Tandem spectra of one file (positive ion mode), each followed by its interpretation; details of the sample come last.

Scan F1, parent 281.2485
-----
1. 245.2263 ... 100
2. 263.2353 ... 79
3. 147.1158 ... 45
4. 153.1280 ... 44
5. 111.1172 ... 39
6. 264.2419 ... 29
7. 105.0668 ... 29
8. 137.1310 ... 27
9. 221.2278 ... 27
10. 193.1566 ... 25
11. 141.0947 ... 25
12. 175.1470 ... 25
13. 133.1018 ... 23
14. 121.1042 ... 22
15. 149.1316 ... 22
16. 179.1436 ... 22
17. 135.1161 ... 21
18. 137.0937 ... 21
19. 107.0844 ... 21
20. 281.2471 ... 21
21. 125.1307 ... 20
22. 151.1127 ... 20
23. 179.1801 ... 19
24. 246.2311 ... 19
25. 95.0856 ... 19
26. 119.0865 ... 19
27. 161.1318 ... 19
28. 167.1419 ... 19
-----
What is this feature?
Likely formula C18H32O2 ([M+H]+, ion C18H33O2+). Observed at 713 s.
Assigned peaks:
  95.0856 C7H11+ (C11H22O2 lost)
  107.0844 C8H11+ (C10H22O2 lost)
  111.1172 C8H15+ (C10H18O2 lost)
  119.0865 C9H11+ (C9H22O2 lost)
  125.1307 C9H17+ (C9H16O2 lost)
  133.1018 C10H13+ (C8H20O2 lost)
  135.1161 C10H15+ (C8H18O2 lost)
  137.1310 C10H17+ (C8H16O2 lost)
  147.1158 C11H15+ (C7H18O2 lost)
  149.1316 C11H17+ (C7H16O2 lost)
  151.1127 C10H15O+ (C8H18O lost)
  153.1280 C10H17O+ (C8H16O lost)
  167.1419 C11H19O+ (C7H14O lost)
  179.1436 C12H19O+ (C6H14O lost)
  179.1801 C13H23+ (C5H10O2 lost)
  193.1566 C13H21O+ (C5H12O lost)
  221.2278 C16H29+ (C2H4O2 lost)
  245.2263 C18H29+ (2 H2O lost)
  263.2353 C18H31O+ (H2O lost)
  281.2471 C18H33O2+ (precursor)

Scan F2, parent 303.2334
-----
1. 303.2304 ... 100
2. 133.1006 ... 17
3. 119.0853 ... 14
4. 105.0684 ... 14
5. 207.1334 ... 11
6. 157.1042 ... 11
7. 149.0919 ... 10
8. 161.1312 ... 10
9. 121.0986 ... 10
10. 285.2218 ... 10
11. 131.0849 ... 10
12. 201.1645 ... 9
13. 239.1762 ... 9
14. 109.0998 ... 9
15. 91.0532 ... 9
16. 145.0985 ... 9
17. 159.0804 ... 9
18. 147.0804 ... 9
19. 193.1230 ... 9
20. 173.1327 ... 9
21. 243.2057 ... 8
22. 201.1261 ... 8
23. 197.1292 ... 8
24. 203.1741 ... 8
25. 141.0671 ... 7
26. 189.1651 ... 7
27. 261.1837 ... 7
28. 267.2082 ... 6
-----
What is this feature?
Composition C20H31O2+; not identified further. Observed at 669 s.
Assigned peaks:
  91.0532 C7H7+
  105.0684 C8H9+ (C12H22O2 lost)
  109.0998 C8H13+ (C12H18O2 lost)
  119.0853 C9H11+ (C11H20O2 lost)
  131.0849 C10H11+ (C10H20O2 lost)
  133.1006 C10H13+ (C10H18O2 lost)
  147.0804 C10H11O+ (C10H20O lost)
  159.0804 C11H11O+ (C9H20O lost)
  161.1312 C12H17+ (C8H14O2 lost)
  173.1327 C13H17+ (C7H14O2 lost)
  189.1651 C14H21+ (C6H10O2 lost)
  193.1230 C12H17O2+ (C8H14 lost)
  201.1261 C14H17O+ (C6H14O lost)
  201.1645 C15H21+ (C5H10O2 lost)
  239.1762 C18H23+ (C2H8O2 lost)
  261.1837 C17H25O2+ (C3H6 lost)
  267.2082 C20H27+ (2 H2O lost)
  285.2218 C20H29O+ (H2O lost)
  303.2304 C20H31O2+ (precursor)

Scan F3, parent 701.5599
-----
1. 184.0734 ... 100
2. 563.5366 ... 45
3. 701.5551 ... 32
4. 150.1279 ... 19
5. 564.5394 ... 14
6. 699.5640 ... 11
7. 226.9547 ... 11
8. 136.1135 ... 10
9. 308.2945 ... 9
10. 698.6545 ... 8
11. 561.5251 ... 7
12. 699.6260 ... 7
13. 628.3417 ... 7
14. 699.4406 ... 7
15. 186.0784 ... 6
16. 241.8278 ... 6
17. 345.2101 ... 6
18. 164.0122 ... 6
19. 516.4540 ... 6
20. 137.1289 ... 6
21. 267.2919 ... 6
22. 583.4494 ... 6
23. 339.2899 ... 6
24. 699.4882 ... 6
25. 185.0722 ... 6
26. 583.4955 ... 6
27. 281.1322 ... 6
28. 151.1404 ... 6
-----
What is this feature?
[M+H]+ of SM 34:2;O2, C39H77N2O6P (rule-based lipid annotation). Observed at 816 s.
Assigned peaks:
  136.1135 C9H14N+
  150.1279 C10H16N+
  308.2945 C20H38NO+
  516.4540 C30H63NO3P+ (C9H15NO3 lost)
  583.4494 C34H64O5P+ (C5H14N2O lost)
  701.5551 C39H78N2O6P+ (precursor)

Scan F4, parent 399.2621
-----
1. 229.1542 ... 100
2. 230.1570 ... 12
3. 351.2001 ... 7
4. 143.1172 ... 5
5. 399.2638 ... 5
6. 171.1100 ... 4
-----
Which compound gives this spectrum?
Likely formula C19H34N4O5 ([M+H]+, ion C19H35N4O5+). Observed at 194 s.
Candidates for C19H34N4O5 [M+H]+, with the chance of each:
  CCC(C)C(NC(=O)C1CCCN1C(=O)C(NC(=O)C(C)N)C(C)C)C(=O)O 0.10
  other 0.90
Assigned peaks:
  143.1172 C7H15N2O+
  229.1542 C11H21N2O3+ (C8H14N2O2 lost)
  351.2001 C17H27N4O4+ (C2H8O lost)
  399.2638 C19H35N4O5+ (precursor)

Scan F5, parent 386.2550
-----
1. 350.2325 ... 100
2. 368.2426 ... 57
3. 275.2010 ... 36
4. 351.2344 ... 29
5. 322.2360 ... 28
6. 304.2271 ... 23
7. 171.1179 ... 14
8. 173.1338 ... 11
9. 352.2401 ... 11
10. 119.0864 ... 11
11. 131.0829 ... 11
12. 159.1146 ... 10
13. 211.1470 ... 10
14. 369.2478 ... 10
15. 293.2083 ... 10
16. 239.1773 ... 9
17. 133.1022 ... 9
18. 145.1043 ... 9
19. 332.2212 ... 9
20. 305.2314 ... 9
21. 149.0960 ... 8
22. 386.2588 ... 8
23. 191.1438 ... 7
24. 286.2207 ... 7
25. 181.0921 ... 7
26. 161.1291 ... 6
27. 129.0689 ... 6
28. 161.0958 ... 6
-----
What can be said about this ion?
Likely formula C20H35NO6 ([M+H]+, ion C20H36NO6+). Observed at 386 s.
Assigned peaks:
  119.0864 C9H11+
  129.0689 C10H9+
  133.1022 C10H13+
  149.0960 C10H13O+
  159.1146 C12H15+
  161.0958 C11H13O+
  171.1179 C13H15+
  173.1338 C13H17+
  191.1438 C13H19O+ (C7H17NO5 lost)
  211.1470 C16H19+ (C4H17NO6 lost)
  239.1773 C18H23+ (C2H13NO6 lost)
  275.2010 C18H27O2+ (C2H9NO4 lost)
  293.2083 C18H29O3+ (C2H7NO3 lost)
  304.2271 C19H30NO2+ (CH6O4 lost)
  322.2360 C19H32NO3+ (CH2O2 + H2O lost)
  332.2212 C20H30NO3+ (3 H2O lost)
  350.2325 C20H32NO4+ (2 H2O lost)
  368.2426 C20H34NO5+ (H2O lost)

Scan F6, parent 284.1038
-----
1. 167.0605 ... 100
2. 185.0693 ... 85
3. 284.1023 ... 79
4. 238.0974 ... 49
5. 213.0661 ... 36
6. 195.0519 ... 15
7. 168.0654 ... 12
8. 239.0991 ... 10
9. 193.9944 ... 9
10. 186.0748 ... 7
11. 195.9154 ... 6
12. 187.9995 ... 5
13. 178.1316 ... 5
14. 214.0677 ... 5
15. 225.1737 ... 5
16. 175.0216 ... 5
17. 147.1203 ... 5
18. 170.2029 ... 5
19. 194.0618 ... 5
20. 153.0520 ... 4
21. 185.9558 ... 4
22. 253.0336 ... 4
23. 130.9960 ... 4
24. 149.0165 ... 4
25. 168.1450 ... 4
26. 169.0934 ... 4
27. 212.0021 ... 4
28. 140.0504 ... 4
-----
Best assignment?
Likely formula C15H13N3O3 ([M+H]+, ion C15H14N3O3+). Observed at 384 s.
Candidates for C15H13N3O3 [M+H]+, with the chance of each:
  2-(9H-pyrido[3,4-b]indole-3-carbonylamino)propanoic acid, CC(NC(=O)c1cc2c(cn1)[nH]c1ccccc12)C(=O)O 0.51
  CC(NC(=O)c1nccc2c1[nH]c1ccccc12)C(=O)O (in silico) 0.08
  other 0.41
Assigned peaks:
  140.0504 C10H6N+ (C5H8N2O3 lost)
  167.0605 C11H7N2+ (C4H7NO3 lost)
  185.0693 C11H9N2O+ (C4H5NO2 lost)
  194.0618 C13H8NO+ (C2H6N2O2 lost)
  213.0661 C12H9N2O2+ (C3H5NO lost)
  238.0974 C14H12N3O+ (CH2O2 lost)
  284.1023 C15H14N3O3+ (precursor)

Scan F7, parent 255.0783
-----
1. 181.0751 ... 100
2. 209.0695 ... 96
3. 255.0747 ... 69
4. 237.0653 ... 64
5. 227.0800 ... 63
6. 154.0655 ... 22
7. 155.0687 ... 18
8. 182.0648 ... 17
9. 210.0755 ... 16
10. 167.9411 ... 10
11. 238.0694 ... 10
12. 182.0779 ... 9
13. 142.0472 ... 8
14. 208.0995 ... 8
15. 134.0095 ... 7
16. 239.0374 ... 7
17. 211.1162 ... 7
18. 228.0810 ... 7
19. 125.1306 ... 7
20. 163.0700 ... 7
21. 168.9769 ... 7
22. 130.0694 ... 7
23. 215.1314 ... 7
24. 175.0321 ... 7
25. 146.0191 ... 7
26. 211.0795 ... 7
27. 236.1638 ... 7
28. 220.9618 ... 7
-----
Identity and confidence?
Likely formula C14H10N2O3 ([M+H]+, ion C14H11N2O3+). Observed at 359 s.
Candidates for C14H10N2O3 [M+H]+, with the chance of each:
  9H-Pyrido(3,4-b)indole-3-carboxylic acid, 1-acetyl-, CC(=O)c1nc(C(=O)O)cc2c1[nH]c1ccccc12 0.09
  O=C(O)c1cc2c([nH]c3ccccc32)c(C=CO)n1 (in silico) 0.08
  other 0.83
Assigned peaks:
  154.0655 C11H8N+ (C3H3NO3 lost)
  181.0751 C12H9N2+ (C2H2O3 lost)
  209.0695 C13H9N2O+ (CH2O2 lost)
  227.0800 C13H11N2O2+ (CO lost)
  237.0653 C14H9N2O2+ (H2O lost)
  255.0747 C14H11N2O3+ (precursor)

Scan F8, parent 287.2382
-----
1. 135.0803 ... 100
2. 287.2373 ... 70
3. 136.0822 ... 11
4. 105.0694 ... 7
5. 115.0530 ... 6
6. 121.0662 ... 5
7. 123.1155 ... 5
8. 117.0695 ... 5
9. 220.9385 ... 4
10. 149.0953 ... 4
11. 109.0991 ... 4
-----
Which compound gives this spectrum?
Composition C20H31O+; not identified further. Observed at 704 s.
Assigned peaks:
  105.0694 C8H9+ (C12H22O lost)
  109.0991 C8H13+ (C12H18O lost)
  115.0530 C9H7+ (C11H24O lost)
  117.0695 C9H9+ (C11H22O lost)
  121.0662 C8H9O+ (C12H22 lost)
  123.1155 C9H15+ (C11H16O lost)
  135.0803 C9H11O+ (C11H20 lost)
  149.0953 C10H13O+ (C10H18 lost)
  287.2373 C20H31O+ (precursor)

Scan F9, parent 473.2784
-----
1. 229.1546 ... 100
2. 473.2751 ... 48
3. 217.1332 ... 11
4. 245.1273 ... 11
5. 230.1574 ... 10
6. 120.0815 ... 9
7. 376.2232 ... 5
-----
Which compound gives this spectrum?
Likely formula C25H36N4O5 ([M+H]+, ion C25H37N4O5+). Observed at 262 s.
Candidates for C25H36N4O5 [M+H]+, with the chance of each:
  CCC(C)C(NC(=O)C1CCCN1C(=O)C(Cc1ccccc1)NC(=O)C1CCCN1)C(=O)O (in silico) 0.19
  CC(C)CC(NC(=O)C1CCCN1C(=O)C(Cc1ccccc1)NC(=O)C1CCCN1)C(=O)O (in silico) 0.03
  other 0.78
Assigned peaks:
  120.0815 C8H10N+
  217.1332 C13H17N2O+
  229.1546 C11H21N2O3+
  245.1273 C14H17N2O2+
  376.2232 C20H30N3O4+ (C5H7NO lost)
  473.2751 C25H37N4O5+ (precursor)

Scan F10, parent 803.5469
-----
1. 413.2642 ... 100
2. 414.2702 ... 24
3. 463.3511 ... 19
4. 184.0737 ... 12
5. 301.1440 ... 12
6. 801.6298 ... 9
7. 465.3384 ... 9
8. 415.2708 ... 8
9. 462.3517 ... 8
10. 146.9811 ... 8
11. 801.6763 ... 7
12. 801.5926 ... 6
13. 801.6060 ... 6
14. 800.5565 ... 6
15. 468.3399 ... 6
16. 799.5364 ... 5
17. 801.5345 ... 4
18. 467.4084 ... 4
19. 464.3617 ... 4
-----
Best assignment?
Composition C48H76NaO8+; not identified further. Observed at 797 s.
Assigned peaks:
  301.1440 C18H21O4+

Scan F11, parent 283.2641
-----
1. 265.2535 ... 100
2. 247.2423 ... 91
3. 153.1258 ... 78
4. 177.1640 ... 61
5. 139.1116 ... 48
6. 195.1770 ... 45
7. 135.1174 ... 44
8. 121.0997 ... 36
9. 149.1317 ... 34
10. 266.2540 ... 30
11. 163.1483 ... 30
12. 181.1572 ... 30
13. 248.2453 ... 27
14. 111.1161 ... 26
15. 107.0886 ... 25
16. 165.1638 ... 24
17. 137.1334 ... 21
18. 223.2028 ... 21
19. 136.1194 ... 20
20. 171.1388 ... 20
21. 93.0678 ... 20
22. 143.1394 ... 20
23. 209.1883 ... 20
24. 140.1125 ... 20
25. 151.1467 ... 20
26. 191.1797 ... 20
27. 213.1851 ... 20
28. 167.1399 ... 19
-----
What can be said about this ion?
Composition C18H35O2+; not identified further. Observed at 752 s.
Assigned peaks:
  93.0678 C7H9+ (C11H26O2 lost)
  111.1161 C8H15+ (C10H20O2 lost)
  121.0997 C9H13+ (C9H22O2 lost)
  135.1174 C10H15+ (C8H20O2 lost)
  137.1334 C10H17+ (C8H18O2 lost)
  139.1116 C9H15O+ (C9H20O lost)
  149.1317 C11H17+ (C7H18O2 lost)
  151.1467 C11H19+ (C7H16O2 lost)
  153.1258 C10H17O+ (C8H18O lost)
  165.1638 C12H21+ (C6H14O2 lost)
  171.1388 C10H19O2+ (C8H16 lost)
  181.1572 C12H21O+ (C6H14O lost)
  209.1883 C14H25O+ (C4H10O lost)
  213.1851 C13H25O2+ (C5H10 lost)
  223.2028 C15H27O+ (C3H8O lost)
  247.2423 C18H31+ (2 H2O lost)
  265.2535 C18H33O+ (H2O lost)

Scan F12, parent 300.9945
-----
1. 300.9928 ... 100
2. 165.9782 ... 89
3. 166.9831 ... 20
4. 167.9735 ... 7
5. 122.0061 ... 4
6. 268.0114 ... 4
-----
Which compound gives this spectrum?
Likely formula C14H8N2S3 ([M+H]+, ion C14H9N2S3+). Observed at 586 s.
Candidates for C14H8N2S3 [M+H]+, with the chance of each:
  2-(1,3-benzothiazol-2-ylsulfanyl)-1,3-benzothiazole, c1ccc2sc(Sc3nc4ccccc4s3)nc2c1 0.35
  1-isothiocyanato-4-(4-isothiocyanatophenyl)sulfanylbenzene, S=C=Nc1ccc(Sc2ccc(N=C=S)cc2)cc1 0.06
  other 0.59
Assigned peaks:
  122.0061 C6H4NS+ (C8H5NS2 lost)
  165.9782 C7H4NS2+ (C7H5NS lost)
  300.9928 C14H9N2S3+ (precursor)

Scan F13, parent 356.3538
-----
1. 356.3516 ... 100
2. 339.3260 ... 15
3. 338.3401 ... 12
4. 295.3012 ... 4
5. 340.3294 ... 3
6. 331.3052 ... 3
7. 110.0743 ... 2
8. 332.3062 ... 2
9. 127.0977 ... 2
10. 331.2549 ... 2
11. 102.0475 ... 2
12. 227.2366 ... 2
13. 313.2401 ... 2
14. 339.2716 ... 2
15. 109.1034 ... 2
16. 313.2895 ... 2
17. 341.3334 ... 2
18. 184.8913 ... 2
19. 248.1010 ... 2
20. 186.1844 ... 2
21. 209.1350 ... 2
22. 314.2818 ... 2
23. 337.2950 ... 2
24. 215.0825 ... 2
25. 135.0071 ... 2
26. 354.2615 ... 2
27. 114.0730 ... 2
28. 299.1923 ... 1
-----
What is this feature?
Likely formula C22H45NO2 ([M+H]+, ion C22H46NO2+). Observed at 772 s.
Candidates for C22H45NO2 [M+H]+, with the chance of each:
  Arachidoyl Ethanolamide, CCCCCCCCCCCCCCCCCCCC(=O)NCCO 0.30
  other 0.70
Assigned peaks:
  186.1844 C11H24NO+ (C11H22O lost)
  227.2366 C15H31O+ (C7H15NO lost)
  295.3012 C20H39O+ (C2H7NO lost)
  338.3401 C22H44NO+ (H2O lost)
  339.3260 C22H43O2+ (NH3 lost)
  356.3516 C22H46NO2+ (precursor)

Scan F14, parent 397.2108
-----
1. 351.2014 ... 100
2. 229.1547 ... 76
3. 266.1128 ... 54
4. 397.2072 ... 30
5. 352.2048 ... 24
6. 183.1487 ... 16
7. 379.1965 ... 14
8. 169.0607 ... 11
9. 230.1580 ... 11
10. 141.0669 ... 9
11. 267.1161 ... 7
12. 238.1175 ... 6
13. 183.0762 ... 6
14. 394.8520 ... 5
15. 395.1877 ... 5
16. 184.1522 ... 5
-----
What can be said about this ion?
Likely formula C18H28N4O6 ([M+H]+, ion C18H29N4O6+). Observed at 196 s.
Candidates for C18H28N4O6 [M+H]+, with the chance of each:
  CCC(C)C(NC(=O)C1CCCN1C(=O)CNC(=O)C1CCC(=O)N1)C(=O)O (in silico) 0.18
  CC(C)CC(NC(=O)C1CCCN1C(=O)CNC(=O)C1CCC(=O)N1)C(=O)O (in silico) 0.05
  other 0.77
Assigned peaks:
  141.0669 C6H9N2O2+
  169.0607 C7H9N2O3+
  183.0762 C8H11N2O3+
  183.1487 C10H19N2O+
  229.1547 C11H21N2O3+ (C7H8N2O3 lost)
  238.1175 C11H16N3O3+ (C7H13NO3 lost)
  266.1128 C12H16N3O4+ (C6H13NO2 lost)
  351.2014 C17H27N4O4+ (CH2O2 lost)
  379.1965 C18H27N4O5+ (H2O lost)
  397.2072 C18H29N4O6+ (precursor)

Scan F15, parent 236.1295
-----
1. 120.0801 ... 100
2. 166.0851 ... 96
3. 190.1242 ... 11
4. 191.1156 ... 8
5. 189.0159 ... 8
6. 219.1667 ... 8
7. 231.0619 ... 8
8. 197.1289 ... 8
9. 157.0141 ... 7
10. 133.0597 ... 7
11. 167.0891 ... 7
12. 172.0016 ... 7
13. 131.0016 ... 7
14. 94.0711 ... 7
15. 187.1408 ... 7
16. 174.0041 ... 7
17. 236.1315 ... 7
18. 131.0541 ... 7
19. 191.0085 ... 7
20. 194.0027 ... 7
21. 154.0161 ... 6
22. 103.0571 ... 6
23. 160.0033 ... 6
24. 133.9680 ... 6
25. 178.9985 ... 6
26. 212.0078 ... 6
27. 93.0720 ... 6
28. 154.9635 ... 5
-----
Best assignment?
Likely formula C13H17NO3 ([M+H]+, ion C13H18NO3+). Class: Carboxylic acids and derivatives. Observed at 294 s.
Candidates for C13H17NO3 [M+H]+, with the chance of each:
  Phe-C4:0, CCCC(=O)NC(Cc1ccccc1)C(=O)O 0.10
  2-(2-methylpropanoylamino)-3-phenylpropanoic acid, CC(C)C(=O)NC(Cc1ccccc1)C(=O)O 0.08
  other 0.82
Assigned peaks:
  120.0801 C8H10N+ (C5H8O3 lost)
  166.0851 C9H12NO2+ (C4H6O lost)
  190.1242 C12H16NO+ (CH2O2 lost)

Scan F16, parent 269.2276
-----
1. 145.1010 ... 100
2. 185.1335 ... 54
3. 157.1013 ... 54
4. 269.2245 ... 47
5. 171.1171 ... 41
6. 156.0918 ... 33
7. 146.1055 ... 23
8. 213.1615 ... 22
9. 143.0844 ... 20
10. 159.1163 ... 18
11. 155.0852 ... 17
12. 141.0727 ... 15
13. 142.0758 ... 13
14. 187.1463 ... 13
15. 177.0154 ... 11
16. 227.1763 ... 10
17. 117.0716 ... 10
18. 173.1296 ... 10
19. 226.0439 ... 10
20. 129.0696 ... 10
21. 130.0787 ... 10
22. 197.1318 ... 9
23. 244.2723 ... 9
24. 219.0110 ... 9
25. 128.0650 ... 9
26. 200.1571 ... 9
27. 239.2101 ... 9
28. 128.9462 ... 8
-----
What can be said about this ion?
Composition C20H29+; not identified further. Observed at 682 s.
Assigned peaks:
  129.0696 C10H9+ (C10H20 lost)
  143.0844 C11H11+ (C9H18 lost)
  145.1010 C11H13+ (C9H16 lost)
  155.0852 C12H11+ (C8H18 lost)
  157.1013 C12H13+ (C8H16 lost)
  159.1163 C12H15+ (C8H14 lost)
  171.1171 C13H15+ (C7H14 lost)
  185.1335 C14H17+ (C6H12 lost)
  187.1463 C14H19+ (C6H10 lost)
  197.1318 C15H17+ (C5H12 lost)
  213.1615 C16H21+ (C4H8 lost)
  227.1763 C17H23+ (C3H6 lost)
  269.2245 C20H29+ (precursor)

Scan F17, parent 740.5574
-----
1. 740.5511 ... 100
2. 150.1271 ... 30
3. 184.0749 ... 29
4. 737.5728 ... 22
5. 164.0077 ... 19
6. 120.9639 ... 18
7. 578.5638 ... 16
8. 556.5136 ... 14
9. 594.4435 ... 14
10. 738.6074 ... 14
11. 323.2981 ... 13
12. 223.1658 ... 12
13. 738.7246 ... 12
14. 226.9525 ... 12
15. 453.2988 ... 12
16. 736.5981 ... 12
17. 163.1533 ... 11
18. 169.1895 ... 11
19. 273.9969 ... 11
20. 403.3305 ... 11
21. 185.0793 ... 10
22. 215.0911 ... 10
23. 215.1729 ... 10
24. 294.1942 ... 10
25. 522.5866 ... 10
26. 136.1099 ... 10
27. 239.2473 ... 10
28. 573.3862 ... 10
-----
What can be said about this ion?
Level 4: C42H79NO7P+. Observed at 790 s.
Assigned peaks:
  136.1099 C9H14N+
  150.1271 C10H16N+
  453.2988 C22H46O7P+
  573.3862 C31H58O7P+ (C11H21N lost)
  578.5638 C41H72N+ (CH7O7P lost)
  594.4435 C31H65NO7P+ (C11H14 lost)
  740.5511 C42H79NO7P+ (precursor)

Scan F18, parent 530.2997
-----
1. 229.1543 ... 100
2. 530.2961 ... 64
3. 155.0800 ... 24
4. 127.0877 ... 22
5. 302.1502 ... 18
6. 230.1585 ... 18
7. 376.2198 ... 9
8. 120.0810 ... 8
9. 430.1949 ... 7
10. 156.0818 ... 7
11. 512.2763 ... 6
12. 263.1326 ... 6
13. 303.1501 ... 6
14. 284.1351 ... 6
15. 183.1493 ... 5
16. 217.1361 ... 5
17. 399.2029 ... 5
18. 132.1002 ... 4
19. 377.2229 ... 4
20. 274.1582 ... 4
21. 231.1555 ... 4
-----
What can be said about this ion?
Likely formula C27H39N5O6 ([M+H]+, ion C27H40N5O6+). Observed at 275 s.
Candidates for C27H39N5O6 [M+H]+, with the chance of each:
  CCC(C)C(NC(=O)C1CCCN1C(=O)C(Cc1ccccc1)NC(=O)C1CCCN1C(=O)CN)C(=O)O 0.49
  CC(C)CC(NC(=O)C1CCCN1C(=O)C(Cc1ccccc1)NC(=O)C1CCCN1C(=O)CN)C(=O)O 0.21
  other 0.30
Assigned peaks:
  120.0810 C8H10N+
  127.0877 C6H11N2O+
  155.0800 C7H11N2O2+
  183.1493 C10H19N2O+
  229.1543 C11H21N2O3+
  263.1326 C9H19N4O5+
  274.1582 C20H20N+
  284.1351 C11H18N5O4+
  302.1502 C16H20N3O3+
  430.1949 C22H28N3O6+ (C5H12N2 lost)
  530.2961 C27H40N5O6+ (precursor)

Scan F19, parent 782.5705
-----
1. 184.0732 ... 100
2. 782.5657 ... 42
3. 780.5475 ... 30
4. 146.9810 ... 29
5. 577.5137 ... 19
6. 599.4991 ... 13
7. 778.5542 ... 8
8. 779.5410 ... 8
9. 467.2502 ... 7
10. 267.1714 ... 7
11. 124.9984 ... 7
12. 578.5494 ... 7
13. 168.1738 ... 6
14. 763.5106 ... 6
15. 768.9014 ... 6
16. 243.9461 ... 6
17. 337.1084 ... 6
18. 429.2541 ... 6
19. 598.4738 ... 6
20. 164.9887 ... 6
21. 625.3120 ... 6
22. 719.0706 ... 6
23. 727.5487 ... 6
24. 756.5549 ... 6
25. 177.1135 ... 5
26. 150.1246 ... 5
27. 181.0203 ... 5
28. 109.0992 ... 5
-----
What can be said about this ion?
Composition C42H82NNaO8P+; not identified further. Another ion of the same compound would help confirm this. Observed at 780 s.
Assigned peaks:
  146.9810 C2H5NaO4P+
  150.1246 C8H17NNa+
  168.1738 C11H22N+
  467.2502 C23H41NaO6P+
  782.5657 C42H82NNaO8P+ (precursor)

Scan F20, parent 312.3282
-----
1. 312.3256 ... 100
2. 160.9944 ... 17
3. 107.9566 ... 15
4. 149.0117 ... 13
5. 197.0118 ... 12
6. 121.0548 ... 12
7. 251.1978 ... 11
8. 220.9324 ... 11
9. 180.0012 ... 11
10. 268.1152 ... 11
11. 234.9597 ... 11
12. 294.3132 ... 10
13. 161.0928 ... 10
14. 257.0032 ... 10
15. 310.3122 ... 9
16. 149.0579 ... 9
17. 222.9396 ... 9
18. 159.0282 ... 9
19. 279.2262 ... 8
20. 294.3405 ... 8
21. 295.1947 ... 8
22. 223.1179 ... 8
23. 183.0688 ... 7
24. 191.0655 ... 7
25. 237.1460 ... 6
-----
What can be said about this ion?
Unassigned. Observed at 577 s.

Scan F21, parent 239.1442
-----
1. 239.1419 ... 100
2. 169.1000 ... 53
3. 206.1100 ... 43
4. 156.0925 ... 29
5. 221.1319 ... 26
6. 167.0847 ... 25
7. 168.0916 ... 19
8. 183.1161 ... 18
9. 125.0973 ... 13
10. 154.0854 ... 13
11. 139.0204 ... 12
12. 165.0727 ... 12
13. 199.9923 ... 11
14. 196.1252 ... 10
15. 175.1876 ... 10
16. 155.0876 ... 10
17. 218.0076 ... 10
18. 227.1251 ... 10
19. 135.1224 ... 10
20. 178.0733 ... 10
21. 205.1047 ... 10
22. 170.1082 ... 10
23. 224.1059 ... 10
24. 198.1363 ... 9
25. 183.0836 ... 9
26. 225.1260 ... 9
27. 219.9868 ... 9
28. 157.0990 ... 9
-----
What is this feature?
Composition C17H19O+; not identified further. Observed at 562 s.
Assigned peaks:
  125.0973 C8H13O+ (C9H6 lost)
  157.0990 C12H13+ (C5H6O lost)
  167.0847 C13H11+ (C4H8O lost)
  169.1000 C13H13+ (C4H6O lost)
  183.1161 C14H15+ (C3H4O lost)
  221.1319 C17H17+ (H2O lost)
  225.1260 C16H17O+ (CH2 lost)
  239.1419 C17H19O+ (precursor)

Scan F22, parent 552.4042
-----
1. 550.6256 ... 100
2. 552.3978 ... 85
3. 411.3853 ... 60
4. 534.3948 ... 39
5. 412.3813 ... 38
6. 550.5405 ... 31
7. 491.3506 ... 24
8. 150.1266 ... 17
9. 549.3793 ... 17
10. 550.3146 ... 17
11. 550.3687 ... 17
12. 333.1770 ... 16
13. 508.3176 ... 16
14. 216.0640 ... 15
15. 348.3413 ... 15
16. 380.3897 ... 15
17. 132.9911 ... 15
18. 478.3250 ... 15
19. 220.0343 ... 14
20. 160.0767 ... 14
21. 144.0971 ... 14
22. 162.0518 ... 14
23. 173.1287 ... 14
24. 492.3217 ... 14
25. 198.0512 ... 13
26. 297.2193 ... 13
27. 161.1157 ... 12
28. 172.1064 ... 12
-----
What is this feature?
lysophosphatidylethanolamine; LPE 23:0; C28H58NO7P; [M+H]+. Branching and the place of the chain on the backbone are not determined. Observed at 759 s.
Assigned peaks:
  150.1266 C10H16N+
  160.0767 C10H10NO+
  161.1157 C8H17O3+
  198.0512 C5H13NO5P+
  220.0343 C7H11NO5P+
  380.3897 C25H50NO+ (C3H9O6P lost)
  411.3853 C26H51O3+ (C2H8NO4P lost)
  478.3250 C24H49NO6P+ (C4H10O lost)
  491.3506 C26H52O6P+ (C2H7NO lost)
  534.3948 C28H57NO6P+ (H2O lost)
  552.3978 C28H59NO7P+ (precursor)

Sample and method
Species: Streptococcus pneumoniae
MS platform: maXis
Preparation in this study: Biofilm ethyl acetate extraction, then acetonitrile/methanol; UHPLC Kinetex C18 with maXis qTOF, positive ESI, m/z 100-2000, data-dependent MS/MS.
Material: biofilm extract
Dataset: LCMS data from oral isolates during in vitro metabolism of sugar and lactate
